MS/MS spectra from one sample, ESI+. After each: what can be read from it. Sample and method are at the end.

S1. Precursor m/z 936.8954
102.128 100
85.101 7 C6H13+
461.002 6
559.017 6
290.812 6
Call: Ion formula C59H118NO6+; adduct and structure open. Class: Glycerolipids. (p = 0.95).

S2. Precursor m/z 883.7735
883.772 100 C55H104NaO6+ precursor
599.502 9 C37H68NaO4+
601.519 7
627.535 7 C39H72NaO4+
577.519 5
605.550 3
579.537 2 C37H71O4+
268.857 1
62.930 1
356.378 1
352.706 1
425.252 1
67.901 1
Call: Ion C55H104NaO6+, likely [M+Na]+ of C55H104O6; structure open. Class: Glycerolipids. (p = 0.96).

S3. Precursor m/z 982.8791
683.595 100 C45H79O4+
655.559 24
631.564 21 C41H75O4+
657.581 20 C43H77O4+
688.725 17
841.066 16
81.070 15 C6H9+
724.385 15
687.388 14
87.942 13
107.085 13 C8H11+
302.120 12
99.061 12
Call: Best ion formula, uncertain: C63H116NO6+.

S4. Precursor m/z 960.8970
661.611 100 C43H81O4+
577.523 75
687.627 65 C45H83O4+
633.579 20
760.757 11 C50H98NO3+
630.257 11
95.085 11 C7H11+
325.811 10
88.112 10 C5H14N+
Call: Lipid: TG 58:2 (C61H114O6, [M+NH4]+).

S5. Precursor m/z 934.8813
661.609 100
633.580 54 C41H77O4+
551.500 31
635.598 30 C41H79O4+
95.086 29 C7H11+
846.654 28
881.594 26
253.788 26
468.296 23
329.783 22
99.852 22
Call: Lipid: TG 56:1 (C59H112O6, [M+NH4]+).

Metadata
Species: Homo sapiens
Mass spectrometer: Thermo Q Exactive Orbitrap
Run details: strain: LNCaP AI; method: positive polarity, reversed-phase C18; extract: butanol-methanol (1:1); material: LNCaP AI cells; chromatography: Reversed phase; Acquity CSH C18 (100 x 2.1mm, 1.7um)
Title: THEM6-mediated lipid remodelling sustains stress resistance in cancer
